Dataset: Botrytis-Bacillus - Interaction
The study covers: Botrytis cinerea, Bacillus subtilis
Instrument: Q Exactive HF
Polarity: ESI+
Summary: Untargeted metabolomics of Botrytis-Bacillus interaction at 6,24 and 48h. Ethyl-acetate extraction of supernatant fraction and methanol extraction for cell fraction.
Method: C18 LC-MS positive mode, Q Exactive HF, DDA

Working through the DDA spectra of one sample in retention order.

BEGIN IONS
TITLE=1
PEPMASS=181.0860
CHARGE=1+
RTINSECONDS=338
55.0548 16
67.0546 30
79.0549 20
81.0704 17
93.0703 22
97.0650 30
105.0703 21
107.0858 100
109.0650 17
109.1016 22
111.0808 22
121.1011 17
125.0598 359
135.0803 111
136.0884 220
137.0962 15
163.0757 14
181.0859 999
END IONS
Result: Main product ions: 135.0803 C9H11O+, 125.0598 C7H9O2+, 107.0858 C8H11+, 97.0650 C6H9O+. Composition C10H13O3+; not identified further. Possibly formed in the source. Confidence 1.00.

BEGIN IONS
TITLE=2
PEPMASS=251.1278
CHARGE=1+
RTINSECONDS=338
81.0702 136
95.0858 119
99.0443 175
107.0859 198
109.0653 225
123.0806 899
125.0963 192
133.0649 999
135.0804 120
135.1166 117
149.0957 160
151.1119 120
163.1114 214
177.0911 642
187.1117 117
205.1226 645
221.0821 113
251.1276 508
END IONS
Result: Assigned ions: 205.1226 C13H17O2+, 133.0649 C9H9O+, 123.0806 C8H11O+. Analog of 1,2-Dihydro-alpha-santonin (CC1=C2C3OC(=O)C(C)C3CCC2(C)CCC1=O); mass difference +1.9793, +O -CH2. (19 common, 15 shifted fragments) Ion C14H19O4+, neutral C14H18O4. The scaffold is a hypothesis.

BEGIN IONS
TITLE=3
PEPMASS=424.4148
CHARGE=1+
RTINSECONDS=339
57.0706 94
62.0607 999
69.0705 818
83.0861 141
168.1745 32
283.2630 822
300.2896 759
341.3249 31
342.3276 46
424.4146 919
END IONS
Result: Fragments: 300.2896 C18H38NO2+, 283.2630 C18H35O2+, 83.0861 C6H11+, 69.0705 C5H9+, 62.0607 C2H8NO+, 57.0706 C4H9+. C27H54NO2+; most likely C27H53NO2 as [M+H]+. No structure assigned. Class: Fatty Acyls. Confidence 0.95.
Possible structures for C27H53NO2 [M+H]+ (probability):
CCCCCCCCCCCCCCCC(=O)OCCN1C(C)(C)CCCC1(C)C (in silico) (19%)
something else (81%)

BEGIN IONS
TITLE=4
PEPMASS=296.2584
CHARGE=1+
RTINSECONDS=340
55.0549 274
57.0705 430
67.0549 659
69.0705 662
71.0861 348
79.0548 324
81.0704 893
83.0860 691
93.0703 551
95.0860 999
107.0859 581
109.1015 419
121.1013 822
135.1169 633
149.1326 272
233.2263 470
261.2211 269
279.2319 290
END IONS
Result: Composition C18H34NO2+; not identified further. Confidence 1.00.

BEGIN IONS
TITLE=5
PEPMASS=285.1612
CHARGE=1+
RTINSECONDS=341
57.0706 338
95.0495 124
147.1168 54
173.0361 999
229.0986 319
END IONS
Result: C15H26O3P+; most likely C15H25O3P as [M+H]+. No structure assigned. Confidence 0.98.
Possible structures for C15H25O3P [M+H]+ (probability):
(2,4-ditert-butylphenoxy)-methylphosphinic acid, CC(C)(C)c1ccc(OP(C)(=O)O)c(C(C)(C)C)c1 (32%)
(2,4-ditert-butylphenyl) methyl hydrogen phosphite, COP(O)Oc1ccc(C(C)(C)C)cc1C(C)(C)C (18%)
something else (50%)

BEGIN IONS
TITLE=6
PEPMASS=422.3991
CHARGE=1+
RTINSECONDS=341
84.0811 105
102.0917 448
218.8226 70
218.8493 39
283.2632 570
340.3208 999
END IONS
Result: Composition C27H52NO2+; not identified further. Confidence 0.96.

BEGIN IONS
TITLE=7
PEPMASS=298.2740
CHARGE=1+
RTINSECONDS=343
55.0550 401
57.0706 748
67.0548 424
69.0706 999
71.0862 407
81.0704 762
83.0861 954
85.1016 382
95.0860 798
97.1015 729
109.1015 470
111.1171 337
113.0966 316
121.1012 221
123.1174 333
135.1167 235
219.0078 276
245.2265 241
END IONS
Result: Composition C18H36NO2+; not identified further. Confidence 1.00.

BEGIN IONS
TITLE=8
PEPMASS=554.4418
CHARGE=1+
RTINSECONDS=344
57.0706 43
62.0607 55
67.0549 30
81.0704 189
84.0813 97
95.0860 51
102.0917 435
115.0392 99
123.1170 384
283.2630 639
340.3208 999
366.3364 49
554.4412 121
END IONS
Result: Fragment formulas: 340.3208 C21H42NO2+, 283.2630 C18H35O2+, 123.1170 C9H15+, 115.0392 C5H7O3+, 102.0917 C5H12NO+, 81.0704 C6H9+. Composition C32H60NO6+; not identified further. Class: Fatty Acyls. Confidence 0.96.

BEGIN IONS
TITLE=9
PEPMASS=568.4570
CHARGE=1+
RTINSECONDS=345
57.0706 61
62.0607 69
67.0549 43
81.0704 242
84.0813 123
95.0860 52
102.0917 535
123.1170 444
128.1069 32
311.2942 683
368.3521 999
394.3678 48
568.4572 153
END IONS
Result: Composition C33H62NO6+; not identified further. Confidence 0.99.

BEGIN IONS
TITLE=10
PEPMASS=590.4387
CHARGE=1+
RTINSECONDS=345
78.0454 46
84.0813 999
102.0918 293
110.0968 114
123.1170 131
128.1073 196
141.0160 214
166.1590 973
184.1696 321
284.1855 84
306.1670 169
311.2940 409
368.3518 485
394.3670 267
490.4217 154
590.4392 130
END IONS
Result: C33H61NNaO6+; most likely C33H61NO6 as [M+Na]+. No structure assigned. Another ion of the same compound would help confirm this. Confidence 0.91.

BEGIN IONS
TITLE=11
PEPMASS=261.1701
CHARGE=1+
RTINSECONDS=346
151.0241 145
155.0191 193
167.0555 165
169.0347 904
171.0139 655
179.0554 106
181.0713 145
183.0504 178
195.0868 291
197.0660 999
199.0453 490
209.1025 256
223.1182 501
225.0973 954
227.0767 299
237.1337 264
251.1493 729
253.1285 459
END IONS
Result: Unassigned.

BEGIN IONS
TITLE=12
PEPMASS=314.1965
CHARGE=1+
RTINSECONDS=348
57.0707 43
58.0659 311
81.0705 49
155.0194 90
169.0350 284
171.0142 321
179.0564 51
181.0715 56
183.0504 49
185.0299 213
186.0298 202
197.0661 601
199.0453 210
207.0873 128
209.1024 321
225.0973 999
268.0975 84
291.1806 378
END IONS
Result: Unknown.

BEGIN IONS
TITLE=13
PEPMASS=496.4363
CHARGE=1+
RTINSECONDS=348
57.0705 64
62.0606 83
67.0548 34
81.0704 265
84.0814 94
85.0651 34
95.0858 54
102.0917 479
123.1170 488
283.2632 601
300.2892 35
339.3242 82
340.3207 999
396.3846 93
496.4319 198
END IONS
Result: Ion formula probably C30H58NO4+. Confidence 0.89.

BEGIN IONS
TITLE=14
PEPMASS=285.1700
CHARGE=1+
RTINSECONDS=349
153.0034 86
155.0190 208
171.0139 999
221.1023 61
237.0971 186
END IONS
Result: No confident match or formula.

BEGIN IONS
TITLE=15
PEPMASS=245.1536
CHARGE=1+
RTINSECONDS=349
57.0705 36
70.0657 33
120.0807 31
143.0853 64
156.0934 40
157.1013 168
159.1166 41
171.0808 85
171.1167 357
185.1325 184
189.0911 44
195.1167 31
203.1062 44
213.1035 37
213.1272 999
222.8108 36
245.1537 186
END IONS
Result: Composition C16H21O2+; not identified further. Confidence 0.99.

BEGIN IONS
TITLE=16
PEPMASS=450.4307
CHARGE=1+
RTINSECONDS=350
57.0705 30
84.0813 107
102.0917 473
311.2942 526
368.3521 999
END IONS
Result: Assigned ions: 368.3521 C23H46NO2+, 311.2942 C20H39O2+, 102.0917 C5H12NO+, 84.0813 C5H10N+. Composition C29H56NO2+; not identified further. Confidence 0.97.

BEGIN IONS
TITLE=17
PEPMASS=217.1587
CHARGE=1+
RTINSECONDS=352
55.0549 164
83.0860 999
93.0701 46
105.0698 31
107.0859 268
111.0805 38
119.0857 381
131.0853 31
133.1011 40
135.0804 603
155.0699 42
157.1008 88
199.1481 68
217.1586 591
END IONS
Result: Fragments: 135.0804 C9H11O+, 119.0857 C9H11+, 83.0860 C6H11+. C15H21O+; most likely C15H20O as [M+H]+. No structure assigned. Confidence 0.93.

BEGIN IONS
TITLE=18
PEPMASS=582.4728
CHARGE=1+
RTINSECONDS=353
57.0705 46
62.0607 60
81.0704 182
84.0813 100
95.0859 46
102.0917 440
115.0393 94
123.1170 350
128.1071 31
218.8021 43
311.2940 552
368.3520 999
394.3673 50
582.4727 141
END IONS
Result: Composition C34H64NO6+; not identified further. Confidence 0.93.

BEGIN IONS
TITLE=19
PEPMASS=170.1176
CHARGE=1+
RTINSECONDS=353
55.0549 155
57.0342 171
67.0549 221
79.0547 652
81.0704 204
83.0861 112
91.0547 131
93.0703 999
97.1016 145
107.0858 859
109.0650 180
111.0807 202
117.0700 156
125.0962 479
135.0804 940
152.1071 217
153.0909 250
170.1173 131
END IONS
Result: Composition C9H16NO2+; not identified further. Confidence 1.00.

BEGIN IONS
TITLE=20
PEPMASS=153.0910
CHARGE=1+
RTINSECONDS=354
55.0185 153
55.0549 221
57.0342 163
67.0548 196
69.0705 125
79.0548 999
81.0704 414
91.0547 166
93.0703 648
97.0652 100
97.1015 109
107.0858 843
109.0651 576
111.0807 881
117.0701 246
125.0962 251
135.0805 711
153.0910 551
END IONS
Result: Main product ions: 135.0805 C9H11O+, 111.0807 C7H11O+, 109.0651 C7H9O+, 107.0858 C8H11+, 93.0703 C7H9+, 79.0548 C6H7+. Composition C9H13O2+; not identified further. Confidence 1.00. Co-elutes with 19, which gives this ion as a fragment: possibly formed in the source.

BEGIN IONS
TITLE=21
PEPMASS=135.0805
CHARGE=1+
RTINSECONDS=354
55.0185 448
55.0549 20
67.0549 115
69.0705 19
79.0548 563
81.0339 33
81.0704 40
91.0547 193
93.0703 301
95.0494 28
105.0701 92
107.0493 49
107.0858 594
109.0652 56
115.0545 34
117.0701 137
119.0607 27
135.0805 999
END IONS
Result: Composition C9H11O+; not identified further. Confidence 0.99. Co-elutes with 17, which gives this ion as a fragment: possibly formed in the source.

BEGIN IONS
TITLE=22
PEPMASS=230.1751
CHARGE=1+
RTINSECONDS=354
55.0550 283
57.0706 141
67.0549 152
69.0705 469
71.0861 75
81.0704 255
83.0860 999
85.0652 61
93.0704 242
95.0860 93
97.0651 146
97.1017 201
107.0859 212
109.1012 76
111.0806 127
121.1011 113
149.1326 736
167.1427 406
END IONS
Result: Assigned ions: 167.1427 C11H19O+, 149.1326 C11H17+, 83.0860 C6H11+, 69.0705 C5H9+. Composition C12H24NO3+; not identified further. Confidence 1.00.

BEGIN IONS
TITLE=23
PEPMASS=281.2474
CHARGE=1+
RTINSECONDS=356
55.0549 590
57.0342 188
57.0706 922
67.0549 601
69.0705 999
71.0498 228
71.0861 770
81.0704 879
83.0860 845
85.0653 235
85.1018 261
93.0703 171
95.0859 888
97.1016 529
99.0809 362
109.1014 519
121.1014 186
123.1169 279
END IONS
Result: Composition C18H33O2+; not identified further. Confidence 1.00.
Possible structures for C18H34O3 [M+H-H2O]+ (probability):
10-Oxooctadecanoic acid, CCCCCCCCC(=O)CCCCCCCCC(=O)O (30%)
FA 18:1+1O, CCCCCCCCC1OC1CCCCCCCC(=O)O (3%)
something else (67%)

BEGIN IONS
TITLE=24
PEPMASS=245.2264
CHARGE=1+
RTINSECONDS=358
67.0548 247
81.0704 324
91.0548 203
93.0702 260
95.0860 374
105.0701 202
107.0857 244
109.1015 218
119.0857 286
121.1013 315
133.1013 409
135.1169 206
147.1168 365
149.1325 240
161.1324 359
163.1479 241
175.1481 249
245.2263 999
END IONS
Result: Peaks explained: 133.1013 C10H13+, 95.0860 C7H11+. Composition C18H29+; not identified further. Confidence 1.00.

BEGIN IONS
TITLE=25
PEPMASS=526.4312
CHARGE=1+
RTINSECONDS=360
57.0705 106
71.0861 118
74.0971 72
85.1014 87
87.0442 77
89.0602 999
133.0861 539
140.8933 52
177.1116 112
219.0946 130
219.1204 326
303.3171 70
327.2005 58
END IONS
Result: C27H60NO8+; most likely C27H56O8 as [M+NH4]+. No structure assigned. Class: Organooxygen compounds. Confidence 0.93.
Possible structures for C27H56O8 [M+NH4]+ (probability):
CCCCCCCCCCCCCOCCOCCOCCOCCOCCOCCOCCO (19%)
CCCCCCCCCCCC(C)OCCOCCOCCOCCOCCOCCOCCO (in silico) (10%)
something else (71%)

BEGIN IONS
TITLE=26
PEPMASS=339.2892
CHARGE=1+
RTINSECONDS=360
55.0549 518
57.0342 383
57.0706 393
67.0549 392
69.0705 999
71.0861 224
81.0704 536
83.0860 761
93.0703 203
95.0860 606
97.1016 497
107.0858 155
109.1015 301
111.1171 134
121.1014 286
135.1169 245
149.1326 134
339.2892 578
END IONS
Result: Composition C21H39O3+; not identified further. Confidence 1.00.

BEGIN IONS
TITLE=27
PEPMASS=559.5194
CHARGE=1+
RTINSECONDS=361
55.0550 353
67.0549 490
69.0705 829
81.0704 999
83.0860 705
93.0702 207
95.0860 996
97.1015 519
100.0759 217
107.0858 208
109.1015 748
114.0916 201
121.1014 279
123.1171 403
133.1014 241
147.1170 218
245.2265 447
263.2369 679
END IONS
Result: Fragments: 95.0860 C7H11+, 81.0704 C6H9+. Composition C36H67N2O2+; not identified further. Confidence 0.95.

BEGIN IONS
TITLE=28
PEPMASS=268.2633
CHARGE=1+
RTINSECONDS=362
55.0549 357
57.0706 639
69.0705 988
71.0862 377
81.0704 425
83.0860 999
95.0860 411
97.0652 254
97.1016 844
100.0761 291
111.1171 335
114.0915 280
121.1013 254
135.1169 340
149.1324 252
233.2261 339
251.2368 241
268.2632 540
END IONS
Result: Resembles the [M+H]+ spectrum of FA 18:1 amide (m/z 282.2791); the precursor differs by -CH2. (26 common, 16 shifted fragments) So [M+H]+ of C17H33NO. Likely change: one CH2 fewer (demethylated form or lower homolog).

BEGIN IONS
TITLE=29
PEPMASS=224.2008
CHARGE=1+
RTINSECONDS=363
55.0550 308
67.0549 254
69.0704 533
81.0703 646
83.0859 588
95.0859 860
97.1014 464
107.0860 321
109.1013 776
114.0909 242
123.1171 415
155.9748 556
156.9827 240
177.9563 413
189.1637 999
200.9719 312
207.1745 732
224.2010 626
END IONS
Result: Composition C14H26NO+; not identified further. Confidence 0.98.
